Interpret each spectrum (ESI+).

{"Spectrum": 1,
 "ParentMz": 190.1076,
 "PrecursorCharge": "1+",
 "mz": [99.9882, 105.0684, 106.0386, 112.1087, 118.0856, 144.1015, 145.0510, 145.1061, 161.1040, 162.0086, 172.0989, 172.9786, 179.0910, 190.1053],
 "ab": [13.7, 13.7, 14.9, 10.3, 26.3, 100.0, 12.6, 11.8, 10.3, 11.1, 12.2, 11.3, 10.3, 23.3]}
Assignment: Composition C8H16NO4+; not identified further. Estimated probability 0.93. RT = 129 s.
Assigned peaks: m/z 190.1053 C8H16NO4+ precursor; m/z 144.1015 C7H14NO2+ (loss of CH2O2); m/z 118.0856 C5H12NO2+ (loss of C3H4O2)

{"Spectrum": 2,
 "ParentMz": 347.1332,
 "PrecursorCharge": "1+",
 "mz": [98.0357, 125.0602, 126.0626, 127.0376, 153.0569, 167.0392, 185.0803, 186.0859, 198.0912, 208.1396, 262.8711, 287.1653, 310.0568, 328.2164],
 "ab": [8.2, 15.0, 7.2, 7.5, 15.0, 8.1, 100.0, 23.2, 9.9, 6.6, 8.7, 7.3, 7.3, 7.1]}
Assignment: C15H23O9+; most likely C15H22O9 as [M+H]+. No structure assigned. Likely class: Organooxygen compounds. Estimated probability 0.93. RT = 133 s.
Assigned peaks: m/z 185.0803 C9H13O4+; m/z 127.0376 C6H7O3+; m/z 125.0602 C7H9O2+

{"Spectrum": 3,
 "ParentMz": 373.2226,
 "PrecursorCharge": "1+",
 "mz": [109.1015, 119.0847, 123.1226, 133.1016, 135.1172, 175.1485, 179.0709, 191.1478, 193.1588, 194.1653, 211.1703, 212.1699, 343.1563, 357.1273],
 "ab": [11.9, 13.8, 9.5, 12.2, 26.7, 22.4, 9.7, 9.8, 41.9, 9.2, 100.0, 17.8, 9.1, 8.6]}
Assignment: C19H33O7+; most likely C19H32O7 as [M+H]+. No structure assigned. Likely class: Fatty Acyls. Estimated probability 0.91. RT = 192 s.
Assigned peaks: m/z 211.1703 C13H23O2+; m/z 193.1588 C13H21O+; m/z 179.0709 C10H11O3+; m/z 175.1485 C13H19+; m/z 135.1172 C10H15+; m/z 133.1016 C10H13+; m/z 119.0847 C9H11+; m/z 109.1015 C8H13+

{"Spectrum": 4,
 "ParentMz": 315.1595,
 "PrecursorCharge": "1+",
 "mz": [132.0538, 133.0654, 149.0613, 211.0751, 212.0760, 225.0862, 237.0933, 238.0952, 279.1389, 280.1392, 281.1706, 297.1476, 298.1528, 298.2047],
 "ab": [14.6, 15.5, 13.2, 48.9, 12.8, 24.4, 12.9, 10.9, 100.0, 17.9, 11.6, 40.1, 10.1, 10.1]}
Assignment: Composition C19H23O4+; not identified further. Estimated probability 0.98. RT = 211 s.
Assigned peaks: m/z 297.1476 C19H21O3+ (loss of H2O); m/z 279.1389 C19H19O2+ (loss of 2 H2O); m/z 211.0751 C14H11O2+; m/z 133.0654 C9H9O+

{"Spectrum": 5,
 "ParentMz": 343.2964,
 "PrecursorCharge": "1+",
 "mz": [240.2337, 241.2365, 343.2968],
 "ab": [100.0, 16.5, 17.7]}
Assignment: Composition C19H39N2O3+; not identified further. Likely class: Carboxylic acids and derivatives. Estimated probability 1.00. RT = 285 s.
Assigned peaks: m/z 343.2968 C19H39N2O3+ precursor; m/z 240.2337 C15H30NO+

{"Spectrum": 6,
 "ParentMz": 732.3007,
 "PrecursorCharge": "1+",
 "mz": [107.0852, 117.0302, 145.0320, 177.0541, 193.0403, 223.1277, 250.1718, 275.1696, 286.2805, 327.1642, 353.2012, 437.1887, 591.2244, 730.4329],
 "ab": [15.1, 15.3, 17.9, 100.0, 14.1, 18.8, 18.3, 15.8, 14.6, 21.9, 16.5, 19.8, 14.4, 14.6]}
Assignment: Composition C40H46NO12+; not identified further. Another ion of the same compound would help confirm this. Estimated probability 0.91. RT = 322 s.
Assigned peaks: m/z 591.2244 C33H35O10+; m/z 327.1642 C13H27O9+; m/z 177.0541 C10H9O3+; m/z 107.0852 C8H11+

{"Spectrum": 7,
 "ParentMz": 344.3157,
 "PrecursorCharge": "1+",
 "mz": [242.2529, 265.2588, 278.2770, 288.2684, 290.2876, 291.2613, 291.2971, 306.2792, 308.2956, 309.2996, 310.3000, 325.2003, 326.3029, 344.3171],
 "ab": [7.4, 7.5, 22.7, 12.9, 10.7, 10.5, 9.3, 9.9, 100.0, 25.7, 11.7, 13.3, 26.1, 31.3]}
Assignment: Composition C20H42NO3+; not identified further. Estimated probability 0.98. RT = 332 s.
Assigned peaks: m/z 344.3171 C20H42NO3+ precursor; m/z 326.3029 C20H40NO2+ (loss of H2O); m/z 308.2956 C20H38NO+ (loss of 2 H2O)

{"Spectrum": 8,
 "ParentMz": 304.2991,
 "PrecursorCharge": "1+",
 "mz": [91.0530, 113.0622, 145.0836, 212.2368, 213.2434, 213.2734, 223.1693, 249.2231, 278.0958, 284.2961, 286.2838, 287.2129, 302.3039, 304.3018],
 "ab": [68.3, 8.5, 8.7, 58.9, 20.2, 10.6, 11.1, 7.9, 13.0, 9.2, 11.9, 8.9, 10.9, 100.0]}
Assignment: Composition C21H38N+; not identified further. Estimated probability 0.99. RT = 353 s.
Assigned peaks: m/z 304.3018 C21H38N+ precursor; m/z 212.2368 C14H30N+ (loss of C7H8); m/z 91.0530 C7H7+

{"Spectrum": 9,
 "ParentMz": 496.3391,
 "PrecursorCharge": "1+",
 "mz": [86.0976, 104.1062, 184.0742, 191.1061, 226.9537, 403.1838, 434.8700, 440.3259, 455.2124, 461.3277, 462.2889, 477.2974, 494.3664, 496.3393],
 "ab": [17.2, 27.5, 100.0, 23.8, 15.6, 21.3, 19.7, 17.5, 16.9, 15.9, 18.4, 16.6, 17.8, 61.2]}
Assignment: Level 3: LPC 16:0 | C24H50NO7P | [M+H]+. The spectrum gives chain length, not branching or attachment site. RT = 364 s.
Assigned peaks: m/z 496.3393 C24H51NO7P+ precursor; m/z 191.1061 C12H15O2+; m/z 104.1062 C5H14NO+; m/z 86.0976 C5H12N+

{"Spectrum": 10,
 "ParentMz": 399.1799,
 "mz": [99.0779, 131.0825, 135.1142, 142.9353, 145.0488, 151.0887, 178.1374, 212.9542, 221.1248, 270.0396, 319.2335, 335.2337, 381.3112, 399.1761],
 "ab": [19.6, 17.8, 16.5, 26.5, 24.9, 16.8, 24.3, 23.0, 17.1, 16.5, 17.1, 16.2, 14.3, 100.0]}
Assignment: No confident match or formula. RT = 370 s

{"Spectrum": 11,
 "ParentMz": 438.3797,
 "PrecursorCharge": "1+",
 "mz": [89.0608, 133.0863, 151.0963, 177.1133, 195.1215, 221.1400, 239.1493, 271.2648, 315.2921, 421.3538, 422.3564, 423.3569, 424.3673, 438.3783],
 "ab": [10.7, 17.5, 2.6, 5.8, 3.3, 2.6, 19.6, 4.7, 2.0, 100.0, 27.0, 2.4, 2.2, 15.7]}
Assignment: C23H52NO6+; most likely C23H48O6 as [M+NH4]+. No structure assigned. Estimated probability 0.96. RT = 437 s.
Assigned peaks: m/z 438.3783 C23H52NO6+ precursor; m/z 421.3538 C23H49O6+ (loss of NH3); m/z 239.1493 C10H23O6+
Candidates for C23H48O6 [M+NH4]+, with the chance of each: 2-[2-[2-[2-(2-tridecoxyethoxy)ethoxy]ethoxy]ethoxy]ethanol, CCCCCCCCCCCCCOCCOCCOCCOCCOCCO (37%); CCCCCCCCCCC(C)COCCOCCOCCOCCOCCO (in silico) (3%); not listed (60%)

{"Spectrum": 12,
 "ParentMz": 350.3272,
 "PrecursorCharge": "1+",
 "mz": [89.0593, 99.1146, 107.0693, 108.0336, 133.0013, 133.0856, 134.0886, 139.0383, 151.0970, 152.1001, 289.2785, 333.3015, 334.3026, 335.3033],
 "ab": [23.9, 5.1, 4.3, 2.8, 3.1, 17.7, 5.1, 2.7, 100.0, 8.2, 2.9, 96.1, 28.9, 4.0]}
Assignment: C19H44NO4+; most likely C19H40O4 as [M+NH4]+. No structure assigned. Likely class: Organooxygen compounds. Estimated probability 0.94. RT = 437 s.
Assigned peaks: m/z 333.3015 C19H41O4+ (loss of NH3); m/z 151.0970 C6H15O4+; m/z 107.0693 C4H11O3+
Candidates for C19H40O4 [M+NH4]+, with the chance of each: 2-[2-(2-tridecoxyethoxy)ethoxy]ethanol, CCCCCCCCCCCCCOCCOCCOCCO (50%); not listed (50%)

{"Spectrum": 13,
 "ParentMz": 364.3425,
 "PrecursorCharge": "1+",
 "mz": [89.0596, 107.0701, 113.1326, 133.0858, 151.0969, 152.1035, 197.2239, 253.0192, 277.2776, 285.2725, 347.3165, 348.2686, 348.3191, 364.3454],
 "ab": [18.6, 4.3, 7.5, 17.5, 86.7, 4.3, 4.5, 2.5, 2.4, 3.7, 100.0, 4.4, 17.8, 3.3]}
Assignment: C20H46NO4+; most likely C20H42O4 as [M+NH4]+. No structure assigned. Likely class: Organooxygen compounds. Estimated probability 0.95. RT = 460 s.
Assigned peaks: m/z 364.3454 C20H46NO4+ precursor; m/z 347.3165 C20H43O4+ (loss of NH3); m/z 151.0969 C6H15O4+; m/z 113.1326 C8H17+; m/z 107.0701 C4H11O3+
Candidates for C20H42O4 [M+NH4]+, with the chance of each: 2-[2-(2-tetradecoxyethoxy)ethoxy]ethanol, CCCCCCCCCCCCCCOCCOCCOCCO (47%); not listed (53%)

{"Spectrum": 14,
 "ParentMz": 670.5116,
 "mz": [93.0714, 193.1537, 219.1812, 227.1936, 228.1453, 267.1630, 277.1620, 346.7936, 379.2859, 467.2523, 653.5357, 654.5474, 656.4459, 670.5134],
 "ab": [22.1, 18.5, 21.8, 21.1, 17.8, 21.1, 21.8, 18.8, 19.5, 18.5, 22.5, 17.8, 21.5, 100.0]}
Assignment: No annotation. RT = 496 s

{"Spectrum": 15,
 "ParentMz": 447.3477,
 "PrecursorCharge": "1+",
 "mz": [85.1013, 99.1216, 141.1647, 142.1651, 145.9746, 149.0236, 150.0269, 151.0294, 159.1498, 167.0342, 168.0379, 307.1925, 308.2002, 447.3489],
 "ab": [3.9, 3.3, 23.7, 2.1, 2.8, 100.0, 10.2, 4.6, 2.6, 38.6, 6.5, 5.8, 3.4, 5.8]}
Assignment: Composition C28H47O4+; not identified further. Estimated probability 0.92. RT = 577 s.
Assigned peaks: m/z 447.3489 C28H47O4+ precursor; m/z 307.1925 C18H27O4+; m/z 167.0342 C8H7O4+; m/z 149.0236 C8H5O3+; m/z 141.1647 C10H21+

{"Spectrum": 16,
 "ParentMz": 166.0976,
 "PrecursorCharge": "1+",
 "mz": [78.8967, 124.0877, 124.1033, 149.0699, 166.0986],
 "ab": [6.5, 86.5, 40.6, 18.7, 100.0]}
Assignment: C8H12N3O+; most likely C8H11N3O as [M+H]+. No structure assigned. Estimated probability 0.91. RT = 592 s.
Assigned peaks: m/z 166.0986 C8H12N3O+ precursor; m/z 149.0699 C8H9N2O+ (loss of NH3); m/z 124.0877 C6H10N3+ (loss of C2H2O)
Candidates for C8H11N3O [M+H]+, with the chance of each: CC(=O)Nc1nc(N)ccc1C (in silico) (7%); CC(=O)Nc1ccc(C)c(N)n1 (in silico) (5%); CC(=O)Nc1cc(C)cc(N)n1 (in silico) (4%); not listed (84%)

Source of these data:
Sample origin: Homo sapiens
Acquired on: maXis
Study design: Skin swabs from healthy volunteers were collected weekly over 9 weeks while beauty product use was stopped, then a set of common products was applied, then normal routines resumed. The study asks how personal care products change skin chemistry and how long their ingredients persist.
Time: week 8
Treatment: personal products resumed
Clinical group: healthy
Method: C18 positive ESI, maXis Q-TOF
Material: skin swab, Arm
Project: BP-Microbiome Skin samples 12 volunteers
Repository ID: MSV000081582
